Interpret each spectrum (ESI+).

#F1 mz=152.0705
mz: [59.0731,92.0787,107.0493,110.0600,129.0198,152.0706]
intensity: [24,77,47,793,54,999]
Likely formula C8H9NO2 ([M+H]+, ion C8H10NO2+). Confidence 0.98. It comes off at 762 s.
Structure candidates for C8H9NO2 [M+H]+, most likely first: 3-Acetamidophenol, CC(=O)Nc1cccc(O)c1 (0.27); Acetaminophen, CC(=O)Nc1ccc(O)cc1 (0.03); other (0.70)

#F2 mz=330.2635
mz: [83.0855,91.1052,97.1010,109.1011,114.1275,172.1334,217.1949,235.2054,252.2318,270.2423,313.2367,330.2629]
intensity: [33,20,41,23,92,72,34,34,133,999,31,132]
The ion is C18H36NO4+. Confidence 1.00. It comes off at 763 s.

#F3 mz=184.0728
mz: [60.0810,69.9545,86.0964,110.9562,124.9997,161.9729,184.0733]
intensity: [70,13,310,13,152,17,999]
Best structure, with high confidence: Phosphocholine, C[N+](C)(C)CCOP(=O)([O-])O (C5H15NO4P, [M]+). Confidence 0.95. It comes off at 768 s.
Structure candidates for C5H14NO4P [M]+, most likely first: Phosphocholine, C[N+](C)(C)CCOP(=O)([O-])O (0.95); other (0.05)

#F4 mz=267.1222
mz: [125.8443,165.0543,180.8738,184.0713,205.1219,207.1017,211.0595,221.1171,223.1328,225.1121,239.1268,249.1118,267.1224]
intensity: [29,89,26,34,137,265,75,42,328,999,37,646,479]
The ion is C14H19O5+. Confidence 1.00. It comes off at 773 s.

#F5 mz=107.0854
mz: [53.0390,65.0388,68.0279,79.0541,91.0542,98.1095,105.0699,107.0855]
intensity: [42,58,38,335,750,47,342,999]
The ion is C8H11+. Confidence 1.00. It comes off at 773 s.

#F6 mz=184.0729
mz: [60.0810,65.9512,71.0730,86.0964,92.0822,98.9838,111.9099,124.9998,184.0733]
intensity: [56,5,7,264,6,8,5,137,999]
The ion is C5H15NO4P+. Confidence 1.00. It comes off at 775 s.

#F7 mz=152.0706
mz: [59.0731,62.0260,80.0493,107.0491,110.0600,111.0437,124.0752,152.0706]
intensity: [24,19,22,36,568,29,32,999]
The ion is C8H10NO2+. Confidence 1.00. It comes off at 777 s.

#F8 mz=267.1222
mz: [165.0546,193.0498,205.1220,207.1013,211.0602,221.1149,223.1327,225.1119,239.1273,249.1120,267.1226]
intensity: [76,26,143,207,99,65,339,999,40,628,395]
The ion is C14H19O5+. Confidence 1.00. It comes off at 779 s.

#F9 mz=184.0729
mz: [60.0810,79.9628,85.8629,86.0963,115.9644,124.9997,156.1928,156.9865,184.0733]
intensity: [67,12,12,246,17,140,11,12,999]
Best structure, with high confidence: Phosphocholine, C[N+](C)(C)CCOP(=O)([O-])O (C5H15NO4P, [M]+). Confidence 0.94. It comes off at 781 s.
Structure candidates for C5H14NO4P [M]+, most likely first: Phosphocholine, C[N+](C)(C)CCOP(=O)([O-])O (0.94); other (0.06)

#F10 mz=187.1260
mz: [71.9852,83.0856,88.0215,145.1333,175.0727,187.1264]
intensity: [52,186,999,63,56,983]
Likely formula C9H18N2S ([M+H]+, ion C9H19N2S+). Confidence 0.91. It comes off at 782 s.
Structure candidates for C9H18N2S [M+H]+, most likely first: 3-cyclohexyl-1,1-dimethylthiourea, CN(C)C(=S)NC1CCCCC1 (0.08); 3-butyl-2,3,6,7-tetrahydro-1,4-thiazepin-5-amine, CCCCC1CSCCC(N)=N1 (0.04); CSCC(N)=NC1CCCCC1 (in silico) (0.03); other (0.85)

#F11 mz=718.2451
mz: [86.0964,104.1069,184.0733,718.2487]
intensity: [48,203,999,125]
Not annotated. It comes off at 782 s.

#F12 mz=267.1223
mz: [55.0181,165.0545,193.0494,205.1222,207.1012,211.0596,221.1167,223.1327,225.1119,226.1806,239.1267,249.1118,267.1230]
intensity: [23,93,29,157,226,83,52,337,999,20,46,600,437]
The ion is C14H19O5+. Confidence 1.00. It comes off at 785 s.

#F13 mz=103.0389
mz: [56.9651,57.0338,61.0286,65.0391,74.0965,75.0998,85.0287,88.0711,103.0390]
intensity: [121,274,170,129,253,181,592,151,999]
Likely formula C4H6O3 ([M+H]+, ion C4H7O3+). Confidence 0.96. It comes off at 787 s.
Structure candidates for C4H6O3 [M+H]+, most likely first: Acetoacetic acid, CC(=O)CC(=O)O (0.18); Succinic acid semialdehyde, O=CCCC(=O)O (0.11); 2-Oxobutyric acid, CCC(=O)C(=O)O (0.05); other (0.66)

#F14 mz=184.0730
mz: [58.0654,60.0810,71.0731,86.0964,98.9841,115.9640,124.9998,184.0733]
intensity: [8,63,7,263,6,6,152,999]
The ion is C5H15NO4P+. Possibly formed in the source. Confidence 1.00. It comes off at 788 s.

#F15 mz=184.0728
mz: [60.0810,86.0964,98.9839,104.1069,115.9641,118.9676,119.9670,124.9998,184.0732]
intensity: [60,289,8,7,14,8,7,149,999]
The ion is C5H15NO4P+. Confidence 1.00. It comes off at 794 s.

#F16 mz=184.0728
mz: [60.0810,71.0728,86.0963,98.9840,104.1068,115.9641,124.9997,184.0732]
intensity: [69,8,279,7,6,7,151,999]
The ion is C5H15NO4P+. Possibly formed in the source. Confidence 1.00. It comes off at 802 s.

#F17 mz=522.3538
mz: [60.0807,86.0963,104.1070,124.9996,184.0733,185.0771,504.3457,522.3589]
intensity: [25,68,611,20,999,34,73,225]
Lipid: LPC 18:1 (C26H52NO7P, [M+H]+). The chain is known only by its carbons and double bonds. It comes off at 805 s.

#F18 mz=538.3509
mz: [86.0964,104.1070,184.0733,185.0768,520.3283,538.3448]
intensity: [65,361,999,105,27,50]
Lipid LPC 18:1;O (C26H52NO8P, [M+H]+); chains and positions are not fixed. Confidence 0.90. It comes off at 810 s.

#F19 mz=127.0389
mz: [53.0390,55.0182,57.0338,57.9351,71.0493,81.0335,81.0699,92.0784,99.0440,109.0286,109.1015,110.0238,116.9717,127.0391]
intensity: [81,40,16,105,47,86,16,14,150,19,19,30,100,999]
The ion is C6H7O3+. Confidence 1.00. It comes off at 812 s.

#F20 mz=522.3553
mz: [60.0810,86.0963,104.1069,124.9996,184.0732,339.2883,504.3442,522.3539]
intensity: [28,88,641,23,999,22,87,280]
Fragments are those of a lysophosphatidylcholine. Mass fits LPC 18:1, C26H52NO7P, as [M+H]+. Double-bond position and branching are not determined. It comes off at 813 s.

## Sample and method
Sample origin: Homo sapiens
Material: serum
Method: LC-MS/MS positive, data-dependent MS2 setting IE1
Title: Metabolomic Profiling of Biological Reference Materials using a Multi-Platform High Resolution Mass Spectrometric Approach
Tags: Metabolomics, Biofluid
MassIVE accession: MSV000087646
